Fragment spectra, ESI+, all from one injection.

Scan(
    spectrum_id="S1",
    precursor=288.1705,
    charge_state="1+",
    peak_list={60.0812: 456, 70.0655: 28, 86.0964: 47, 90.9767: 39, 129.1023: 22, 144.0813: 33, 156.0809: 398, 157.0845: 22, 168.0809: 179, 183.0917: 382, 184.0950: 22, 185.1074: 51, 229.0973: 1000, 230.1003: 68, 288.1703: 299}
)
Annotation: Best ion formula, uncertain: C16H22N3O2+. RT = 2.0 min.
Structure candidates for C16H22N3O2 [M]+, most likely first: 0.20 C[N+](C)(C)CC1NC(C(=O)O)Cc2c1[nH]c1ccccc21 (in silico); 0.80 something else

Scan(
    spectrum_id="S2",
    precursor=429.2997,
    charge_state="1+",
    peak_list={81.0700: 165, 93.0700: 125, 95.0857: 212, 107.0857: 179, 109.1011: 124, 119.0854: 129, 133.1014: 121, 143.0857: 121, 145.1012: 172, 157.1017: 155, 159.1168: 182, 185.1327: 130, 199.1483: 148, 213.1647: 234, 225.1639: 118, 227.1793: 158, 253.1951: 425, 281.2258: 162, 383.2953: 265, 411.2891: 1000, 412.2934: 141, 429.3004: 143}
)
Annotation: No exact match. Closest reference: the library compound, COC(=O)C(C)=CCCC(C)C1CCC2C3C(O)CC4CC(O)CCC4(C)C3CC(O)C12C ([M+H-2H2O]+ 427.3207), shifted by +1.9793 (+O -CH2). Ion formula C27H41O4+. Treat the relationship as a lead only. RT = 5.3 min

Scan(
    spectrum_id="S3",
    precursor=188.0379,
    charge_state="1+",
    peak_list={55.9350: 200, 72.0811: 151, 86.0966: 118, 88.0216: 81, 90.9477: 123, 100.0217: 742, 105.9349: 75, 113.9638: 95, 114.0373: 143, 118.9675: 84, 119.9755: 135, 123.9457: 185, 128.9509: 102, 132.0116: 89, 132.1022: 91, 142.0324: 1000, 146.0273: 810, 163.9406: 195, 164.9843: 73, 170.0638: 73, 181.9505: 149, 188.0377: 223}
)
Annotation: Ion formula C7H10NO3S+; adduct and structure open. Another ion of the same compound would help confirm this. RT = 0.7 min

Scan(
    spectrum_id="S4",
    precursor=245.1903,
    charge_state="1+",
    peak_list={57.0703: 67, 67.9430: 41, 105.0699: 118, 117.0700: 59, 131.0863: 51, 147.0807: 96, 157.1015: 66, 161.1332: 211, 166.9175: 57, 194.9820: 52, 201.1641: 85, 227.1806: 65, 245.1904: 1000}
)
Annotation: Ion formula C17H25O+; adduct and structure open. RT = 5.8 min

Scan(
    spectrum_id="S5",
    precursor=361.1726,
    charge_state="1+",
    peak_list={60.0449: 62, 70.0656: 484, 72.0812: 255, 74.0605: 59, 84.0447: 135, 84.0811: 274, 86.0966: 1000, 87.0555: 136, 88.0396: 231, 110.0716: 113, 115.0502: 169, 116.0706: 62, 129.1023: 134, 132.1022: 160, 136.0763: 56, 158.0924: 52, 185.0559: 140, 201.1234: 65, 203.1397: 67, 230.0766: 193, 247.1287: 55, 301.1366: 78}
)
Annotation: Ion C14H25N4O7+, likely [M+H]+ of C14H24N4O7; structure open. RT = 0.7 min

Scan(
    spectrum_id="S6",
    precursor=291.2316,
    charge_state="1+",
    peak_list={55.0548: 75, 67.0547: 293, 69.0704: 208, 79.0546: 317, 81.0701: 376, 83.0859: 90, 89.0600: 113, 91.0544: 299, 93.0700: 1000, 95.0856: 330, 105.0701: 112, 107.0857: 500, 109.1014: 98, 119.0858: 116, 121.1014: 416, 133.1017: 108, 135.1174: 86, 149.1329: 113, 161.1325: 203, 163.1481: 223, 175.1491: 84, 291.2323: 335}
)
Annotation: Ion formula C19H31O2+; adduct and structure open. Likely class: Fatty Acyls. RT = 6.4 min

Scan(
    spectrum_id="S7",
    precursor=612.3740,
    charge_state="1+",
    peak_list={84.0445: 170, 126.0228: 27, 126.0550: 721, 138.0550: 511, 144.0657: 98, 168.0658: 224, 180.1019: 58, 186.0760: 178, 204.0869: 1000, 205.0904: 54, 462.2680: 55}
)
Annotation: Ion C32H54NO10+, likely [M+H]+ of C32H53NO10; structure open. Likely class: Steroids and steroid derivatives. RT = 4.5 min.
Structure candidates for C32H53NO10 [M+H]+, most likely first: 0.17 CC(=O)NC1C(OC2CCC3(C)C(C2)C(O)C(O)C2C4CCC(C(C)CCC(=O)O)C4(C)CCC23)OC(CO)C(O)C1O; 0.11 CC(=O)NC1C(OC2CCC3(C)C(C2)CC(O)C2C3CC(O)C3(C)C(C(C)CCC(=O)O)CCC23)OC(CO)C(O)C1O; 0.06 CC(=O)NC1C(OC2C(O)C3C4CCC(C(C)CCC(=O)O)C4(C)CCC3C3(C)CCC(O)CC23)OC(CO)C(O)C1O (in silico); 0.66 something else

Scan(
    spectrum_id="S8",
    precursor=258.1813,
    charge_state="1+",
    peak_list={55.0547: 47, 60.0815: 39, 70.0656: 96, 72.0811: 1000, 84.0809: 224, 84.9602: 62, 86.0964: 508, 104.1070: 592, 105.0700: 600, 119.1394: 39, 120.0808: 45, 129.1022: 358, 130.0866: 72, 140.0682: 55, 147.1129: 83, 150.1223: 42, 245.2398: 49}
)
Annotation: Ion formula C12H24N3O3+; adduct and structure open. Another ion of the same compound would help confirm this. RT = 1.2 min

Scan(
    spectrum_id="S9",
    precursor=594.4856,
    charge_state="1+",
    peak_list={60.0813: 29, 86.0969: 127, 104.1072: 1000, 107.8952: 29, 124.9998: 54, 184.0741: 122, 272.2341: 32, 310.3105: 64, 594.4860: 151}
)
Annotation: Ion formula C32H69NO6P+; adduct and structure open. RT = 8.4 min

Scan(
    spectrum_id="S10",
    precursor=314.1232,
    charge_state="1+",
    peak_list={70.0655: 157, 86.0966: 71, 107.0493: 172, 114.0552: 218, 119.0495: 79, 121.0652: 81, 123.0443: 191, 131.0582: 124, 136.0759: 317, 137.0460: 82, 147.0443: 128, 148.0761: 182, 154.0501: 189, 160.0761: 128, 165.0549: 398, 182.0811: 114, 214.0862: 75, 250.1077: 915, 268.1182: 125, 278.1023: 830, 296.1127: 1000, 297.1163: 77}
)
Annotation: Ion C14H20NO7+, likely [M+H]+ of C14H19NO7; structure open. Likely class: Carboxylic acids and derivatives. RT = 0.4 min.
Structure candidates for C14H19NO7 [M+H]+, most likely first: 0.13 O=C(O)C(Cc1ccc(O)cc1)NCC1(O)OCC(O)C1O (in silico); 0.06 O=C(O)C(Cc1ccc(O)cc1)NCC(=O)C(O)C(O)CO (in silico); 0.81 something else

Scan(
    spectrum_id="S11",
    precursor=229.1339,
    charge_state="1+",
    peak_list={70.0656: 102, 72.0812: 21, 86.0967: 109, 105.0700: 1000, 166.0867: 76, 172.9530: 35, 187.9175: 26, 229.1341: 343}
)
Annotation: Best ion formula, uncertain: C14H17N2O+. RT = 1.5 min

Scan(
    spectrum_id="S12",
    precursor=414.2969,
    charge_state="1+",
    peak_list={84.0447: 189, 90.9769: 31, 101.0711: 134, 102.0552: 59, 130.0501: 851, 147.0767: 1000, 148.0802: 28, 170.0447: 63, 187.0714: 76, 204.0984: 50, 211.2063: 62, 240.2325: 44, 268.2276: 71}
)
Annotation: Ion C21H40N3O5+, likely [M+H]+ of C21H39N3O5; structure open. Likely class: Carboxylic acids and derivatives. RT = 5.8 min.
Structure candidates for C21H39N3O5 [M+H]+, most likely first: 0.09 CCCCCCCCCCCCCC(=O)NC(CCC(N)=O)C(=O)NCC(=O)O (in silico); 0.08 CCCCCCCCCCCCCC(=O)NCC(=O)NC(CCC(N)=O)C(=O)O (in silico); 0.83 something else

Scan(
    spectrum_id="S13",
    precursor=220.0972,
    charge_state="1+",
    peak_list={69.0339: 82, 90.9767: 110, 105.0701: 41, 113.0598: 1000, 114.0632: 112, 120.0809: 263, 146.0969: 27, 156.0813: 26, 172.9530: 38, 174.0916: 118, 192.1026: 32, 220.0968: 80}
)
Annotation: Ion formula C12H14NO3+; adduct and structure open. RT = 2.9 min

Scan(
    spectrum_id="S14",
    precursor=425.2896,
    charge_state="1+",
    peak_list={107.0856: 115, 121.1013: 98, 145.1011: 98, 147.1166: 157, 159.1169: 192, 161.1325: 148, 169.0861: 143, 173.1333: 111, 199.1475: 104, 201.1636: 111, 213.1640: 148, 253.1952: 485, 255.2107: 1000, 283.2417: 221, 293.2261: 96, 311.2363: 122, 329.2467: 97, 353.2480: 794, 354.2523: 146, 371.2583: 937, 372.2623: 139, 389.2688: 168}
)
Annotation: Level 3: related to the [M+H]+ ion of Varanic acid, CC(CCC(O)C(C)C(=O)O)C1CCC2C3C(O)CC4CC(O)CCC4(C)C3CC(O)C12C, with -C3H6 (-42.0470 Da). So [M+H]+ of C24H40O6. Treat the relationship as a lead only. RT = 4.2 min

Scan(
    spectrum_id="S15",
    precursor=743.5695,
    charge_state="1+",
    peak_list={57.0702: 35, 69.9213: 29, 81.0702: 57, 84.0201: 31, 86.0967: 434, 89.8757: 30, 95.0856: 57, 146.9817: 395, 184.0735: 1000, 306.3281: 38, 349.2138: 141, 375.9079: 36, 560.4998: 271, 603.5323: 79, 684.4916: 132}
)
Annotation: Ion formula C39H81N2NaO7P+; adduct and structure open. RT = 7.8 min

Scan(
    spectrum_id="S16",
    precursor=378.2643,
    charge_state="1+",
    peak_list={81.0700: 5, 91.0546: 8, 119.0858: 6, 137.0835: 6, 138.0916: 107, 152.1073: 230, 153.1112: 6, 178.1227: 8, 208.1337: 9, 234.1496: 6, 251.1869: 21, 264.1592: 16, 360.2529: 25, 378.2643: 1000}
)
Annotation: Ion formula C22H36NO4+; adduct and structure open. RT = 3.9 min

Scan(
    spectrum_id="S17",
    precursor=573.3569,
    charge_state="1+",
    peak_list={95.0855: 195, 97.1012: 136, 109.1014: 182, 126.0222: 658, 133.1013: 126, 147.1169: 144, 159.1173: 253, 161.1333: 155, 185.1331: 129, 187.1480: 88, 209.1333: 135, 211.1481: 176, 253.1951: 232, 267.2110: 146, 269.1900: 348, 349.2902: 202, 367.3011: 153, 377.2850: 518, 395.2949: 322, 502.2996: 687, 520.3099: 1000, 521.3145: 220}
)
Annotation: Ion C29H53N2O7S+, likely [M+NH4]+ of C29H49NO7S; structure open. RT = 4.4 min

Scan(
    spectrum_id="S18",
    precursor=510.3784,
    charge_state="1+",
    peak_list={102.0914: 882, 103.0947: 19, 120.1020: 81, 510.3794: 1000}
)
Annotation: Ion formula C29H52NO6+; adduct and structure open. Another ion of the same compound would help confirm this. RT = 4.3 min

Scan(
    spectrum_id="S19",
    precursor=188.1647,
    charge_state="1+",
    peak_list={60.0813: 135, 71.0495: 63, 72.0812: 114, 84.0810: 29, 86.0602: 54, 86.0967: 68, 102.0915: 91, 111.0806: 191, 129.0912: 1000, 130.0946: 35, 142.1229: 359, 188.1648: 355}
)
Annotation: Ion formula C10H22NO2+; adduct and structure open. RT = 0.5 min

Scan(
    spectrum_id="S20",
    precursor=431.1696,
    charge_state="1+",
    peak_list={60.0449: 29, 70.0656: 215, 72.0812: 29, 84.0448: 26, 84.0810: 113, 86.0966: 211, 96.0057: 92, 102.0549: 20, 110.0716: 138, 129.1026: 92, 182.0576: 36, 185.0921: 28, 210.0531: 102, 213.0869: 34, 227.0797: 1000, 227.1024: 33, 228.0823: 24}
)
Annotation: Ion formula C22H24N4NaO4+; adduct and structure open. RT = 0.8 min

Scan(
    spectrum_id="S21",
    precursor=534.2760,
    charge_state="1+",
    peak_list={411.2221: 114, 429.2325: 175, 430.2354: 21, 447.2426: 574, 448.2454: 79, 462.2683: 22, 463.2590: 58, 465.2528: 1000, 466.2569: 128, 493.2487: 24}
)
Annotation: No annotation. RT = 4.5 min

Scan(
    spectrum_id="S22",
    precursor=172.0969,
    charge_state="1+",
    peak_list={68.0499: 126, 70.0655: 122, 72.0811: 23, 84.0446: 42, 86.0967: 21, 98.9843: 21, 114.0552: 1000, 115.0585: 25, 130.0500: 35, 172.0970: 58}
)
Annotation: Ion C8H14NO3+, likely [M+H]+ of C8H13NO3; structure open. Likely class: Carboxylic acids and derivatives. RT = 0.3 min.
Structure candidates for C8H13NO3 [M+H]+, most likely first: 0.15 CC(=O)CC1CCC(C(=O)O)N1 (in silico); 0.85 something else
